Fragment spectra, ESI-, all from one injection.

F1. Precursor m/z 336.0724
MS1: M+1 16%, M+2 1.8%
strong (>30%): 160.042 [C9H6NO2-]
medium (5-30%): 59.014 [C2H3O2-] 71.014 [C3H3O2-] 85.030 [C4H5O2-] 113.026 131.039 159.033 [C9H5NO2-•] 175.026 [C6H7O6-] 336.074 [C15H14NO8- precursor]
weak (<5%): 132.047
Annotation: Likely formula C15H15NO8 ([M-H]-, ion C15H14NO8-). Estimated probability 0.95. It comes off at 8.1 min. CE 53.

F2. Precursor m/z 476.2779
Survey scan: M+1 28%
strong (>30%): 78.959 [O3P-] 279.233 [C18H31O2-] 476.279 [C23H43NO7P- precursor]
weak (<5%): 52.922 140.013 185.827
Annotation: Lipid: LPE 18:2 (C23H44NO7P, [M-H]-). It comes off at 7.9 min. CE 53.

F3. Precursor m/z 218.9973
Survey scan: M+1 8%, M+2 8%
strong (>30%): 79.958 123.010 124.018 [C6H4O3-•] 139.042 218.997 [C7H7O6S- precursor]
medium (5-30%): 80.966 [HO3S-] 95.015 [C5H3O2-]
weak (<5%): 91.973 116.837 139.887
Annotation: Likely formula C7H8O6S ([M-H]-, ion C7H7O6S-). Estimated probability 0.94. It comes off at 6.6 min. CE 53.
Chance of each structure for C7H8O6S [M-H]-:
(4-hydroxy-2-methoxyphenyl) hydrogen sulfate, COc1cc(O)ccc1OS(=O)(=O)O (14%)
COc1cc(OS(=O)(=O)O)ccc1O (in silico) (9%)
not listed (77%)

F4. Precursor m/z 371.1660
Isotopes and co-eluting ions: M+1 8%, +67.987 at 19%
strong (>30%): 131.084
medium (5-30%): 174.089 [C6H12N3O3-] 371.168 [C12H24N6NaO6- precursor]
weak (<5%): 326.839
Annotation: The ion is C12H24N6NaO6-. Another ion of the same compound would help confirm this. Estimated probability 0.96. It comes off at 12.7 min. CE 53.

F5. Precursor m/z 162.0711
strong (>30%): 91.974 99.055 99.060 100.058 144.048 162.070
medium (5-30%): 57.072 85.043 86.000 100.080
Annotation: No annotation. It comes off at 16.1 min. CE 53.

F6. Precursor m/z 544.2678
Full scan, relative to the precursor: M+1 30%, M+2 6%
strong (>30%): 78.959 [O3P-]
medium (5-30%): 91.976 152.997 [C3H6O5P-]
weak (<5%): 96.971 [H2O4P-]
Annotation: Likely formula C26H44NO9P ([M-H]-, ion C26H43NO9P-). Estimated probability 0.95. It comes off at 8.4 min. CE 53.

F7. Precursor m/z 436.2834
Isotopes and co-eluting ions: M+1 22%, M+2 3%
strong (>30%): 78.959 [O3P-]
medium (5-30%): 140.013 [C2H7NO4P-] 239.238 [C16H31O-] 436.283 [C21H43NO6P- precursor]
Annotation: Likely formula C21H44NO6P ([M-H]-, ion C21H43NO6P-). Estimated probability 1.00. It comes off at 7.9 min. CE 53.

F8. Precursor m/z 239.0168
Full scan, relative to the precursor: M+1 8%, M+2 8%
strong (>30%): 64.952 [HS2-] 74.007 [C2H4NS-] 120.014 [C3H6NO2S-]
medium (5-30%): 71.991 [C2H2NS-] 91.977 98.857 179.205
Annotation: Best structure, with high confidence: Cystine, NC(CSSCC(N)C(=O)O)C(=O)O (C6H12N2O4S2, [M-H]-). Estimated probability 0.92. It comes off at 15.3 min. CE 53.
Chance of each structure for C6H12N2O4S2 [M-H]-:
Cystine, NC(CSSCC(N)C(=O)O)C(=O)O (92%)
not listed (8%)

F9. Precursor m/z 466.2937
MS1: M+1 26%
strong (>30%): 78.959 [O3P-] 269.249 [C17H33O2-] 466.292 [C22H45NO7P- precursor]
medium (5-30%): 91.975 140.013 [C2H7NO4P-] 405.279 [C21H42O5P- loss of CH3NO2] 459.808
weak (<5%): 196.039 [C5H11NO5P-] 381.455 415.006
Annotation: Level 3: LPE 17:0 | C22H46NO7P | [M-H]-. The spectrum gives chain length, not branching or attachment site. It comes off at 8.1 min. CE 53.

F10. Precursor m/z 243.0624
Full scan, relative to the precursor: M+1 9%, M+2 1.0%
strong (>30%): 153.032 [C6H5N2O3- loss of C3H6O3]
medium (5-30%): 82.030 [C4H4NO-] 110.026 [C5H4NO2-] 111.021 140.037 183.042 [C7H7N2O4- loss of C2H4O2] 243.062 [C9H11N2O6- precursor]
weak (<5%): 91.975
Annotation: The ion is C9H11N2O6-. Estimated probability 1.00. It comes off at 8.0 min. CE 53.

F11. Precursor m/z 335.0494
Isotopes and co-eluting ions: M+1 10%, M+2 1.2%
strong (>30%): 167.022 [C5H3N4O3-]
medium (5-30%): 69.009 [C2HN2O-] 96.021 [C3H2N3O-] 124.016 [C4H2N3O2-]
Annotation: The ion is C10H7N8O6-. Estimated probability 0.95. It comes off at 8.9 min. CE 53.

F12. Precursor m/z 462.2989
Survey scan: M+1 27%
strong (>30%): 78.959 [O3P-] 462.299 [C23H45NO6P- precursor]
medium (5-30%): 140.013
Annotation: Likely formula C23H46NO6P ([M-H]-, ion C23H45NO6P-). Estimated probability 0.97. It comes off at 7.8 min. CE 53.

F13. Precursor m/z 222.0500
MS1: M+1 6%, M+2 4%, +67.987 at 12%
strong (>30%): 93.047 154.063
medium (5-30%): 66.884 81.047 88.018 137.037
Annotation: Unassigned. It comes off at 16.1 min. CE 53.

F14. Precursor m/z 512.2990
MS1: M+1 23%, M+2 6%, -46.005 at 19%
strong (>30%): 78.959 [O3P-] 227.202 [C14H27O2-] 452.279 [C21H43NO7P- loss of C2H4O2] 512.300 [C23H47NO9P- precursor]
Annotation: Lipid: LPC 14:0 (C22H46NO7P, [M+HCOO]-). The spectrum gives chain length, not branching or attachment site. It comes off at 9.3 min. CE 53.

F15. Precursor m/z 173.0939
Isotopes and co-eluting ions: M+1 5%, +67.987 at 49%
strong (>30%): 58.030 [C2H4NO-] 131.084 [C5H11N2O2- loss of C2H2O] 173.094 [C7H13N2O3- precursor]
medium (5-30%): 87.114 91.975 111.072 113.073 129.104 [C6H13N2O- loss of CO2]
Annotation: The ion is C7H13N2O3-. Estimated probability 0.90. It comes off at 11.4 min. CE 53.

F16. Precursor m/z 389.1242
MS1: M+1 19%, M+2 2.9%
strong (>30%): 59.014 [C2H3O2-] 71.014 [C3H3O2-] 122.039 171.082 [C12H11O-] 213.093 [C14H13O2-] 389.124 [C20H21O8- precursor]
medium (5-30%): 85.030 [C4H5O2-] 277.299
Annotation: Likely formula C20H22O8 ([M-H]-, ion C20H21O8-). Estimated probability 0.92. It comes off at 6.3 min. CE 53.
Chance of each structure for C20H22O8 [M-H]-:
O=C(O)C1OC(Oc2cc(O)cc(CCc3ccccc3)c2)C(O)C(O)C1O (in silico) (18%)
not listed (82%)

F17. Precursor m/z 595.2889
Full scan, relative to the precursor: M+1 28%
strong (>30%): 78.959 [O3P-] 595.289 [C27H48O12P- precursor]
medium (5-30%): 96.971 [H2O4P-] 152.997 [C3H6O5P-] 241.012 [C6H10O8P-] 279.233 [C18H31O2-]
Annotation: Fragments are those of a lysophosphatidylinositol. Mass fits LPI 18:2, C27H49O12P, as [M-H]-. It comes off at 8.1 min. CE 53.

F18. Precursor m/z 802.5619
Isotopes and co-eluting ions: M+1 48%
strong (>30%): 78.959 [O3P-] 255.233 [C16H31O2-] 279.233 [C18H31O2-] 742.540 [C41H77NO8P- loss of C2H4O2] 802.562 [C43H81NO10P- precursor]
medium (5-30%): 91.976
Annotation: Fragments are those of a phosphatidylcholine. Mass fits PC 16:0_18:2, C42H80NO8P, as [M+HCOO]-. It comes off at 8.3 min. CE 53.

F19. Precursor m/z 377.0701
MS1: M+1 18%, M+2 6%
strong (>30%): 107.052 [C7H7O-] 253.124 [C17H17O2-] 297.114 [C18H17O4- loss of SO3] 377.069 [C18H17O7S- precursor]
medium (5-30%): 79.958 119.052 [C8H7O-] 121.030 [C7H5O2-] 121.067 131.051 [C9H7O-] 189.056 [C11H9O3-]
Annotation: Likely formula C18H18O7S ([M-H]-, ion C18H17O7S-). Likely class: Furanoid lignans. Estimated probability 0.98. It comes off at 7.3 min. CE 53.
Chance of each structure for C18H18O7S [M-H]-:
Enterolactone 3''-sulfate, O=C1OCC(Cc2cccc(OS(=O)(=O)O)c2)C1Cc1cccc(O)c1 (30%)
Enterolactone 3'-sulfate, O=C1OCC(Cc2cccc(O)c2)C1Cc1cccc(OS(=O)(=O)O)c1 (16%)
not listed (54%)

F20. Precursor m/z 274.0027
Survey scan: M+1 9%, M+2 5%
strong (>30%): 74.025 [C2H4NO2- glycinate] 93.035 [C6H5O-] 100.005 [C3H2NO3-] 194.046 [C9H8NO4- loss of SO3] 274.002 [C9H8NO7S- precursor]
medium (5-30%): 109.094 117.105 150.057 [C8H8NO2-] 166.004
Annotation: [M-H]-, C9H9NO7S, O=C(O)CNC(=O)c1ccc(OS(=O)(=O)O)cc1, 4-Hydroxyhippuric acid sulfate [level 2]. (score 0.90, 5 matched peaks). It comes off at 8.4 min. CE 53.

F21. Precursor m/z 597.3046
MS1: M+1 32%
strong (>30%): 78.959 [O3P-] 597.304 [C27H50O12P- precursor]
medium (5-30%): 96.971 [H2O4P-] 152.997 [C3H6O5P-] 241.012 [C6H10O8P-] 281.249 [C18H33O2-]
weak (<5%): 91.975
Annotation: LPI 18:1, C27H51O12P, [M-H]-; lysophosphatidylinositol by its class-specific fragments. The chain is known only by its carbons and double bonds. It comes off at 8.1 min. CE 53.

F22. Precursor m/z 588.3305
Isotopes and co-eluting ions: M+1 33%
strong (>30%): 78.959 [O3P-] 528.310 [C27H47NO7P- loss of C2H4O2] 588.331 [C29H51NO9P- precursor]
medium (5-30%): 59.014 [C2H3O2-] 303.233 [C20H31O2-]
weak (<5%): 152.997 [C3H6O5P-]
Annotation: lysophosphatidylcholine; LPC 20:4; C28H50NO7P; [M+HCOO]-. It comes off at 9.0 min. CE 53.

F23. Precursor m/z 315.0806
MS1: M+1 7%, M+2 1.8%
strong (>30%): 97.005 [C3HN2O2-] 114.032 [C3H4N3O2-] 157.038 [C4H5N4O3-]
medium (5-30%): 71.025 [C2H3N2O-] 106.851 123.010 123.048 124.018 199.794 300.900
Annotation: The ion is C8H11N8O6-. Estimated probability 0.92. It comes off at 8.6 min. CE 53.

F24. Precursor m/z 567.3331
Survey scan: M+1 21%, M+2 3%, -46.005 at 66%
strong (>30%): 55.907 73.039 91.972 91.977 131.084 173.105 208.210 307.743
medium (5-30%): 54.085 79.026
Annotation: Unassigned. It comes off at 16.4 min. CE 53.

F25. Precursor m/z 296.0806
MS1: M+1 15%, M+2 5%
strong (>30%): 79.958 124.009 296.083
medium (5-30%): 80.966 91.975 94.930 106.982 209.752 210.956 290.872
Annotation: Unassigned. It comes off at 8.7 min. CE 53.

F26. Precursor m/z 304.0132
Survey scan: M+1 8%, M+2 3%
strong (>30%): 74.025 [C2H4NO2-] 100.005 [C3H2NO3-] 108.023 [C6H4O2-•] 123.047 304.013 [C10H10NO8S- precursor]
medium (5-30%): 91.973 143.928 165.044 [C8H7NO3-•] 206.036 224.057 [C10H10NO5- loss of SO3]
Annotation: Likely formula C10H11NO8S ([M-H]-, ion C10H10NO8S-). Estimated probability 0.99. It comes off at 8.1 min. CE 53.
Chance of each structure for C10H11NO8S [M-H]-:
COc1cc(C(=O)NCC(=O)O)ccc1OS(=O)(=O)O (in silico) (20%)
not listed (80%)

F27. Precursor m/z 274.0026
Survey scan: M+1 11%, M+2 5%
strong (>30%): 93.035 [C6H5O-] 150.057 [C8H8NO2-] 274.003 [C9H8NO7S- precursor]
medium (5-30%): 91.974 162.868 194.047 [C9H8NO4- loss of SO3] 199.776
Annotation: Likely formula C9H9NO7S ([M-H]-, ion C9H8NO7S-). Estimated probability 0.98. It comes off at 8.0 min. CE 53.
Chance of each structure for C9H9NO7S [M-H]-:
4-Hydroxyhippuric acid sulfate, O=C(O)CNC(=O)c1cccc(OS(=O)(=O)O)c1 (26%)
not listed (74%)

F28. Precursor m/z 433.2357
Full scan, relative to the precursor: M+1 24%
strong (>30%): 78.959 [O3P-]
medium (5-30%): 152.997 [C3H6O5P-] 433.236 [C21H38O7P- precursor]
Annotation: Likely formula C21H39O7P ([M-H]-, ion C21H38O7P-). Estimated probability 0.97. It comes off at 7.7 min. CE 53.

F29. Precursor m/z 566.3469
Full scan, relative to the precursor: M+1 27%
strong (>30%): 78.959 [O3P-] 281.249 [C18H33O2-] 506.325 [C25H49NO7P- loss of C2H4O2] 566.347 [C27H53NO9P- precursor]
Annotation: lysophosphatidylcholine; LPC 18:1; C26H52NO7P; [M+HCOO]-. It comes off at 9.1 min. CE 53.

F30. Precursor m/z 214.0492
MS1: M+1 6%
strong (>30%): 78.959 [O3P-]
medium (5-30%): 140.013 [C2H7NO4P- loss of C3H6O2] 214.050 [C5H13NO6P- precursor]
Annotation: The ion is C5H13NO6P-. Estimated probability 1.00. It comes off at 13.0 min. CE 53.

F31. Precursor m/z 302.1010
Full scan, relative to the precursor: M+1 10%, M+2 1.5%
strong (>30%): 78.959 [O3P-] 242.080 [C7H17NO6P- loss of C2H4O2]
medium (5-30%): 168.044 [C4H11NO4P-]
weak (<5%): 152.997 [C3H6O5P-]
Annotation: The ion is C9H21NO8P-. Estimated probability 1.00. It comes off at 14.2 min. CE 53.

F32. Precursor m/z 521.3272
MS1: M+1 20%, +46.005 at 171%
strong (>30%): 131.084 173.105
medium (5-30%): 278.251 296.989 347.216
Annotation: Not annotated. It comes off at 16.5 min. CE 53.

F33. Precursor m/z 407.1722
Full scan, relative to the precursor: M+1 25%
strong (>30%): 116.052 203.084 [C11H11N2O2-]
medium (5-30%): 74.025 [C2H4NO2-] 142.067 [C10H8N-] 159.094 [C10H11N2-] 359.042 359.396 388.904
weak (<5%): 72.009 [C2H2NO2-] 140.921
Annotation: The ion is C22H23N4O4-. Estimated probability 0.99. It comes off at 8.9 min. CE 53.

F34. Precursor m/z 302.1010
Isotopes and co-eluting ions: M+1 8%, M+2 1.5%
strong (>30%): 78.959 [O3P-]
medium (5-30%): 53.061 98.912 168.044 [C4H11NO4P-] 242.080 [C7H17NO6P- loss of C2H4O2] 256.130
Annotation: The ion is C9H21NO8P-. Likely class: Organic phosphoric acids and derivatives. Estimated probability 1.00. It comes off at 13.8 min. CE 53.

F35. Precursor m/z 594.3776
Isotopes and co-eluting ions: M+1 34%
strong (>30%): 78.959 [O3P-] 309.280 [C20H37O2-] 534.358 [C27H53NO7P- loss of C2H4O2] 594.377 [C29H57NO9P- precursor]
medium (5-30%): 91.972 91.977 135.905 168.045 [C11H6NO-] 187.965 561.577
Annotation: lysophosphatidylcholine; LPC 20:1; C28H56NO7P; [M+HCOO]-. Double-bond position and branching are not determined. It comes off at 9.1 min. CE 53.

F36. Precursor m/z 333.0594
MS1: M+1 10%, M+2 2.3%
strong (>30%): 78.959 [O3P-]
medium (5-30%): 96.971 [H2O4P-] 171.008 [C3H8O6P-] 333.060 [C9H18O11P- precursor]
weak (<5%): 152.997 [C3H6O5P-]
Annotation: Likely formula C9H19O11P ([M-H]-, ion C9H18O11P-). Estimated probability 0.97. It comes off at 13.5 min. CE 53.
Chance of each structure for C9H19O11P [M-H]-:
Glycerylphosphoinositol, O=P(O)(OCC(O)CO)OC1C(O)C(O)C(O)C(O)C1O (38%)
O=P(O)(OCC(O)CO)OC1OC(CO)C(O)C(O)C1O (5%)
O=P(O)(OC(CO)CO)OC1C(O)C(O)C(O)C(O)C1O (in silico) (3%)
not listed (54%)

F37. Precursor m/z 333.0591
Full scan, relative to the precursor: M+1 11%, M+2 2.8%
strong (>30%): 78.959 [O3P-]
medium (5-30%): 96.970 [H2O4P-] 152.997 [C3H6O5P-] 183.954 333.060 [C9H18O11P- precursor]
weak (<5%): 59.053 158.142 211.004
Annotation: Likely formula C9H19O11P ([M-H]-, ion C9H18O11P-). Estimated probability 0.97. It comes off at 13.9 min. CE 53.
Chance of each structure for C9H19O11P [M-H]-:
Glycerylphosphoinositol, O=P(O)(OCC(O)CO)OC1C(O)C(O)C(O)C(O)C1O (38%)
O=P(O)(OCC(O)CO)OC1OC(CO)C(O)C(O)C1O (5%)
O=P(O)(OC(CO)CO)OC1C(O)C(O)C(O)C(O)C1O (in silico) (3%)
not listed (54%)

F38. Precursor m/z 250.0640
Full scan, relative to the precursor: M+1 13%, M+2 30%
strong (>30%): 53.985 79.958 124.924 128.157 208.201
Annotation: Unassigned. It comes off at 6.2 min. CE 53.

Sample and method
Source: Rattus norvegicus
MS platform: Thermo Q Exactive Orbitrap
Health: control (group housed)
Treatment: vehicle (saline)
Time: 3 weeks treatment
Material: serum
Sample: chromatography: HILIC; SeQuant ZIC-HILIC (150 x 2.1mm,5um); group: Control
Dataset: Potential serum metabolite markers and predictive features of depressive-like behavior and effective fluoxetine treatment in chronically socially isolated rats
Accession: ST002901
